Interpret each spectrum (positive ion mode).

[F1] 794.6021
Dominant, over 25%:
184.0716
Intermediate, 5 to 25%:
606.5481, 185.0746, 607.5481 [C42H71O2+], 605.5445, 794.6030 [precursor], 339.2852
Minor, up to 5%:
177.1131
Result: ether phosphatidylcholine; PC O-38:5; C46H84NO7P; [M+H]+. Eluted at 7.0 min.

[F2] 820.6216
Dominant, over 25%:
184.0728
Intermediate, 5 to 25%:
820.6106, 132.1017 [C6H14NO2+], 361.2753, 185.0787, 121.0984, 387.3103, 438.5104, 549.5573 [C37H73O2+], 633.4841 [C35H70O7P+], 661.6114 [C43H81O4+], 193.1604, 367.3159, 403.2998 [C29H39O+], 142.0607, 181.1185, 295.1625, 277.2146 [C18H29O2+], 494.5443, 265.2536 [C18H33O+], 221.1827, 816.7943, 520.5379, 680.5782, 524.3089, 549.4734, 818.6530, 286.3300
Result: ether phosphatidylcholine; PC O-40:6; C48H86NO7P; [M+H]+. Eluted at 10.6 min.

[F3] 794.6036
Dominant, over 25%:
184.0730
Intermediate, 5 to 25%:
544.3308, 606.5471 [C38H72NO4+], 794.6036 [precursor], 185.0784, 104.1070 [C5H14NO+], 653.5541, 607.5575, 134.0948, 605.5460 [C39H73O4+], 187.1010, 144.0724, 360.2643 [C19H39NO3P+], 146.0019, 207.1036, 319.2256 [C20H31O3+], 461.1618, 111.0487, 283.1676, 443.7175, 542.5169, 93.0718, 138.1064, 656.0974, 267.2576, 579.1594, 655.5578, 126.0836
Result: Lipid: PC O-38:5 (C46H84NO7P, [M+H]+). Eluted at 6.5 min.

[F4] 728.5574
Dominant, over 25%:
184.0719, 337.2722 [C21H37O3+], 339.2863
Intermediate, 5 to 25%:
340.2919, 392.2915 [C20H43NO4P+], 265.2499, 305.2845 [C21H37O+], 587.5379 [C39H71O3+], 589.5561 [C39H73O3+], 338.2749, 669.4697, 123.1188, 164.0055, 390.2757 [C20H41NO4P+], 161.1315 [C12H17+], 728.5558 [precursor], 587.6093, 176.1537, 683.4875, 585.5398, 362.2688 [C22H36NO3+], 307.3008 [C21H39O+], 146.9825, 591.5671 [C39H75O3+], 147.1176 [C11H15+], 464.3109 [C23H47NO6P+], 545.4908 [C36H65O3+], 292.2897
Result: Ion formula C41H79NO7P+; adduct and structure open. Likely class: Glycerophospholipids. Eluted at 7.8 min.

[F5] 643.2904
Dominant, over 25%:
643.2894 [precursor]
Intermediate, 5 to 25%:
511.1870 [C28H24FN6O3+], 455.1277, 510.1843, 174.0805, 105.1121, 336.1717, 512.1953, 272.2101 [C17H26N3+], 174.1199, 341.2824, 444.1060, 262.2479, 279.1065, 337.1783, 184.0704, 291.0855, 334.2610
Minor, up to 5%:
97.1010 [C7H13+], 623.3489, 393.1673, 124.0848, 271.2763, 603.1575, 570.2329 [C29H29FN9O3+], 636.7052, 265.1077, 214.1621
Result: Level 4: C32H36FN10O4+. Eluted at 8.7 min.

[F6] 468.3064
Dominant, over 25%:
184.0716
Intermediate, 5 to 25%:
104.1065 [C5H14NO+], 285.2354, 105.1113, 258.1074, 185.0768, 468.3110 [precursor], 133.0885, 137.0758, 193.0862 [C11H13O3+], 466.3670, 166.0559, 171.1715, 129.1002, 193.1277, 250.8920, 240.1564, 241.1092, 143.0293, 184.1248, 286.2836, 290.1373 [C9H25NO7P+], 113.0031, 187.0792, 293.2981, 450.2924
Minor, up to 5%:
236.1410 [C10H23NO3P+], 313.1040
Result: Fragments are those of a lysophosphatidylcholine. Mass fits LPC 14:0, C22H46NO7P, as [M+H]+. Eluted at 5.8 min.

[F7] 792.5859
Dominant, over 25%:
184.0729, 605.5451, 185.0746
Intermediate, 5 to 25%:
606.5549 [C35H77NO4P+], 788.6003, 352.2784, 58.8918, 267.2873, 655.5825, 186.0850, 666.4817 [C38H69NO6P+], 166.0634 [C5H13NO3P+], 260.0606, 100.8582, 322.3154, 651.5629, 784.6345, 185.8684, 365.2993, 603.5292, 761.5768, 340.2956, 607.5518, 94.0426, 663.7101, 725.5613, 185.1050, 524.3732 [C26H55NO7P+]
Result: Level 4: C46H83NO7P+. Eluted at 10.6 min.

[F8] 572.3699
Dominant, over 25%:
184.0716, 104.1071 [C5H14NO+]
Intermediate, 5 to 25%:
572.3654 [precursor], 334.6980, 133.0871, 149.0924, 298.2722 [C18H36NO2+], 381.0968, 175.0711, 291.1913, 228.1729 [C16H22N+], 371.9249, 105.1134, 342.9929, 221.0886, 270.3217, 387.7925, 402.3433, 249.2104, 167.0821 [C6H16O3P+], 355.2114, 149.0220, 221.1378, 286.2971, 327.2054, 140.0662, 179.1262, 376.9907
Result: [M+H]+ of LPC 22:4, C30H54NO7P (rule-based lipid annotation). Eluted at 6.6 min.

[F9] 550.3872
Dominant, over 25%:
184.0734, 119.0875
Intermediate, 5 to 25%:
104.1058, 133.0723, 497.0918, 225.1114 [C12H17O4+], 165.0916 [C10H13O2+], 187.1443, 179.1287 [C8H19O4+], 251.2036, 258.1186, 257.1614, 291.2318 [C19H31O2+], 120.1075, 219.2156, 370.2551, 177.1152 [C11H15NO+•], 548.4211, 371.7713, 188.1218, 346.2620, 235.1461 [C11H24O3P+], 354.3836, 221.1387, 266.2842 [C18H36N+], 339.2198, 164.9333, 170.7868
Result: Fragments are those of a lysophosphatidylcholine. Mass fits LPC 20:1, C28H56NO7P, as [M+H]+. Eluted at 6.9 min.

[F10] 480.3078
Dominant, over 25%:
339.2877 [C21H39O3+]
Intermediate, 5 to 25%:
340.2909, 341.2968, 308.2932 [C20H38NO+], 337.2754 [C21H37O3+], 111.1198, 365.8202, 247.2359, 193.0557, 254.8937, 182.0874, 182.9936, 424.1821
Minor, up to 5%:
300.1665, 452.3846, 101.0600 [C5H9O2+], 149.1360, 340.3398, 445.2678, 265.2545, 143.1053, 399.9423, 118.9709, 164.9267, 205.1030, 216.0633 [C5H15NO6P+], 342.2199, 230.1376 [C11H20NO4+]
Result: [M+H]+ of LPE 18:1, C23H46NO7P (rule-based lipid annotation). Eluted at 13.2 min.

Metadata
Species named by the depositors: Pseudomonas aeruginosa group
MS platform: maXis
Sample: health: cystic fibrosis; material: sputum (uncultured)
Project: WinCF pH Experiments
Repository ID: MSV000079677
